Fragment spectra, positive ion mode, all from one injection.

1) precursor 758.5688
strong (>30%): 184.0733 [C5H15NO4P+] 758.5709 [C42H81NO8P+ precursor]
medium (5-30%): 89.0597 133.0862 185.0765 756.5519
weak (<5%): 103.0759 147.1015 [C7H15O3+] 177.1117 191.1274
Assignment: [M+H]+ of PC 34:2, C42H80NO8P (rule-based lipid annotation). Eluted at 5.5 min. Energy setting: 20.

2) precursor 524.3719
strong (>30%): 104.1076 [C5H14NO+] 184.0735 [C5H15NO4P+] 522.3569 524.3727 [C26H55NO7P+ precursor]
medium (5-30%): 185.0765
weak (<5%): 86.0967 105.1111 506.3597
Assignment: lysophosphatidylcholine; LPC 18:0; C26H54NO7P; [M+H]+. Eluted at 5.5 min. Energy setting: 20.

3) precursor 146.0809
strong (>30%): 86.0603 [C4H8NO+ loss of C2H4O2]
medium (5-30%): 69.0338 [C4H5O+ loss of C2H7NO2] 84.0815 87.0441 [C4H7O2+ loss of C2H5NO] 87.0635
Assignment: [M+H]+ of 4-acetamidobutanoate (C6H11NO3); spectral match. CC(=O)NCCCC(=O)O. Compound class: Organic acids and derivatives > Carboxylic acids and derivatives. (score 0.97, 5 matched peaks). Eluted at 5.5 min. Energy setting: 20.

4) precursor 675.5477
strong (>30%): 184.0735 [C5H15NO4P+] 675.5448 [C37H76N2O6P+ precursor]
medium (5-30%): 89.0601 133.0864 185.0768 673.5291
weak (<5%): 103.0759 [C5H11O2+] 147.1017 [C7H15O3+] 191.1291
Assignment: Fragments are those of a sphingomyelin. Mass fits SM 32:1;O2, C37H75N2O6P, as [M+H]+. Sum composition; the individual chains are not resolved. Eluted at 5.6 min. Energy setting: 20.

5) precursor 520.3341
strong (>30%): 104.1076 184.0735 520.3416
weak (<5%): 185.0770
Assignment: No annotation. Eluted at 5.6 min. Energy setting: 20.

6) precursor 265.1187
strong (>30%): 84.0447 [C4H6NO+ loss of C9H11NO3] 91.0544 [C7H7+ benzyl/tropylium] 130.0502 [C5H8NO3+ loss of C8H9NO]
medium (5-30%): 101.0715 [C4H9N2O+ loss of C9H8O3] 129.0665 [C5H9N2O2+ loss of C8H8O2] 131.0535 136.0762 [C8H10NO+ loss of C5H7NO3] 147.0765 [C5H11N2O3+ loss of C8H6O]
weak (<5%): 83.0611 [C4H7N2+ loss of C9H10O4] 92.0581
Assignment: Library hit: Phenylacetylglutamine; C13H16N2O4; [M+H]+; NC(=O)CCC(NC(=O)Cc1ccccc1)C(=O)O. Eluted at 5.6 min. Energy setting: 20.

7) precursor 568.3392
strong (>30%): 104.1076 [C5H14NO+] 184.0730 [C5H15NO4P+] 568.3397 [C30H51NO7P+ precursor]
weak (<5%): 185.0773 550.3329 [C30H49NO6P+ loss of H2O]
Assignment: [M+H]+ of LPC 22:6, C30H50NO7P. Estimated probability 0.97. Eluted at 5.6 min. Energy setting: 20.

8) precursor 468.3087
strong (>30%): 104.1077 [C5H14NO+] 184.0735 [C5H15NO4P+] 468.3102 [C22H47NO7P+ precursor]
medium (5-30%): 412.2852 [C19H43NO6P+ loss of C3H4O] 450.3006 [C22H45NO6P+ loss of H2O]
weak (<5%): 86.0961 [C5H12N+] 105.1107 185.0770 285.2431 414.3028 430.2956 [C19H45NO7P+ loss of C3H2]
Assignment: Lipid: LPC 14:0 (C22H46NO7P, [M+H]+). Eluted at 5.6 min. Energy setting: 20.

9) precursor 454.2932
strong (>30%): 313.2735 [C19H37O3+ loss of C2H8NO4P] 454.2939 [C21H45NO7P+ precursor]
medium (5-30%): 155.0113 [C3H8O5P+] 282.2807 [C18H36NO+ loss of C3H9O6P] 311.2580 [C19H35O3+ loss of C2H10NO4P] 314.2770 337.2771 393.2438 [C19H38O6P+ loss of C2H7NO] 419.2582 [C21H40O6P+ loss of H2O + NH3] 436.2806 [C21H43NO6P+ loss of H2O] 452.2803
weak (<5%): 98.9848 [H4O4P+] 216.0631 [C5H15NO6P+]
Assignment: Level 3: LPE 16:0 | C21H44NO7P | [M+H]+. Eluted at 5.7 min. Energy setting: 20.

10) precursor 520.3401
strong (>30%): 104.1073 [C5H14NO+] 184.0732 [C5H15NO4P+] 520.3406 [C26H51NO7P+ precursor]
weak (<5%): 185.0767 502.3312
Assignment: Fragments are those of a lysophosphatidylcholine. Mass fits LPC 18:2, C26H50NO7P, as [M+H]+. Eluted at 5.8 min. Energy setting: 20.

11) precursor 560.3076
strong (>30%): 295.2061 [C21H27O+] 313.2181 331.2287 [C21H31O3+] 560.3120 [C27H46NO11+ precursor]
Assignment: C27H46NO11+; most likely C27H42O11 as [M+NH4]+. No structure assigned. Estimated probability 0.93. Eluted at 5.8 min. Energy setting: 20.

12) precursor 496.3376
strong (>30%): 104.1073 [C5H14NO+] 184.0731 [C5H15NO4P+] 496.3410 [C24H51NO7P+ precursor]
medium (5-30%): 185.0764
weak (<5%): 478.3301 [C24H49NO6P+ loss of H2O]
Assignment: LPC 16:0, C24H50NO7P, [M+H]+; lysophosphatidylcholine by its class-specific fragments. Eluted at 5.8 min. Energy setting: 20.

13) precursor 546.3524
strong (>30%): 104.1075 [C5H14NO+] 184.0733 [C5H15NO4P+] 544.3408 546.3560 [C28H53NO7P+ precursor]
weak (<5%): 86.0970 105.1106 185.0759 526.3313 528.3442
Assignment: lysophosphatidylcholine; LPC 20:3; C28H52NO7P; [M+H]+. Eluted at 5.9 min. Energy setting: 20.

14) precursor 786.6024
strong (>30%): 184.0735 [C5H15NO4P+] 784.5848 786.5969 [C44H85NO8P+ precursor]
medium (5-30%): 185.0759 783.5716
Assignment: The ion is C44H85NO8P+. Likely class: Glycerophospholipids. Estimated probability 1.00. Eluted at 6.0 min. Energy setting: 20.

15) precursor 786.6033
strong (>30%): 184.0729 [C5H15NO4P+] 784.5851 786.6010 [C44H85NO8P+ precursor]
medium (5-30%): 185.0779 414.2940 783.5658
Assignment: [M+H]+ of PC 36:2, C44H84NO8P (rule-based lipid annotation). Eluted at 6.5 min. Energy setting: 20.

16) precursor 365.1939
strong (>30%): 86.0964 [C5H12N+] 128.1069 [C7H14NO+] 245.1487 [C11H21N2O4+ loss of C4H8O4] 365.1897 [C15H29N2O8+ precursor]
medium (5-30%): 203.1388 [C9H19N2O3+ loss of C6H10O5]
Assignment: C15H29N2O8+; most likely C15H28N2O8 as [M+H]+. No structure assigned. Estimated probability 0.91. Eluted at 6.6 min. Energy setting: 20.

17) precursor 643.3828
strong (>30%): 414.3014 [C26H40NO3+] 432.3136 [C26H42NO4+] 626.3546 [C32H52NO11+ loss of NH3] 643.3835 [C32H55N2O11+ precursor]
medium (5-30%): 184.0734 [C9H12O4+•] 433.3157 450.3198 627.8972
Assignment: C32H55N2O11+; most likely C32H51NO11 as [M+NH4]+. No structure assigned. Likely class: Steroids and steroid derivatives. Estimated probability 0.91. Eluted at 6.6 min. Energy setting: 20.
Ranked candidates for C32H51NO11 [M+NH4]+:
- Glycochenodeoxycholic acid 3-glucuronide, CC(CCC(=O)NCC(=O)O)C1CCC2C3C(O)CC4CC(OC5OC(C(=O)O)C(O)C(O)C5O)CCC4(C)C3CCC12C 0.50
- CC(CCC(=O)NCC(=O)O)C1CCC2C3CCC4CC(OC5OC(C(=O)O)C(O)C(O)C5O)CCC4(C)C3CC(O)C12C (in silico) 0.03
- other 0.47

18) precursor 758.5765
strong (>30%): 184.0732 [C5H15NO4P+] 758.5714 [C42H81NO8P+ precursor]
weak (<5%): 185.0761 756.5546
Assignment: [M+H]+ of PC 34:2, C42H80NO8P. Estimated probability 0.96. Eluted at 6.6 min. Energy setting: 20.

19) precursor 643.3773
strong (>30%): 414.3013 [C26H40NO3+] 415.3062 432.3131 [C26H42NO4+] 626.3527 [C32H52NO11+ loss of NH3]
medium (5-30%): 412.2856 [C23H40O6+•] 430.2980 [C26H40NO4+] 433.3168 450.3195 627.3578 627.8992
Assignment: C32H55N2O11+; most likely C32H51NO11 as [M+NH4]+. No structure assigned. Likely class: Steroids and steroid derivatives. Estimated probability 0.91. Eluted at 6.9 min. Energy setting: 20.
Ranked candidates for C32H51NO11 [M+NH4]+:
- Glycochenodeoxycholic acid 3-glucuronide, CC(CCC(=O)NCC(=O)O)C1CCC2C3C(O)CC4CC(OC5OC(C(=O)O)C(O)C(O)C5O)CCC4(C)C3CCC12C 0.50
- CC(CCC(=O)NCC(=O)O)C1CCC2C3CCC4CC(OC5OC(C(=O)O)C(O)C(O)C5O)CCC4(C)C3CC(O)C12C (in silico) 0.03
- other 0.47

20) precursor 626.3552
strong (>30%): 414.3009 [C26H40NO3+] 415.3017
medium (5-30%): 432.3120 [C26H42NO4+ loss of C6H10O7] 433.3147 [C23H45O7+ loss of C9H7NO4] 450.3231 [C26H44NO5+ loss of C6H8O6] 620.8940
Assignment: C32H52NO11+; most likely C32H51NO11 as [M+H]+. No structure assigned. Likely class: Steroids and steroid derivatives. Estimated probability 0.94. Eluted at 7.0 min. Energy setting: 20.
Ranked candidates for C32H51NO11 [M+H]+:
- CC(CCC(=O)NCC(=O)O)C1CCC2C3CCC4CC(OC5OC(C(=O)O)C(O)C(O)C5O)CCC4(C)C3CC(O)C12C (in silico) 0.17
- Glycochenodeoxycholic acid 3-glucuronide, CC(CCC(=O)NCC(=O)O)C1CCC2C3C(O)CC4CC(OC5OC(C(=O)O)C(O)C(O)C5O)CCC4(C)C3CCC12C 0.15
- other 0.68

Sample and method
Organism or sample type: Homo sapiens
Instrument: Bruker Impact II QqTOF
Study design: Serum metabolomics of adults with NAFLD-related cirrhosis, grouped as compensated or decompensated at baseline. The study asks whether serum metabolic signatures support gut microbial signatures of hepatic decompensation.
Sample: material: serum; clinical group: decompensated NAFLD-related cirrhosis; method: HILIC; SeQuant ZIC-pHILIC Column; Bruker Impact II QqTOF; chromatography: HILIC; SeQuant ZIC-pHILIC Column
Project: Cirrhosis-related metabolomics study
Accession: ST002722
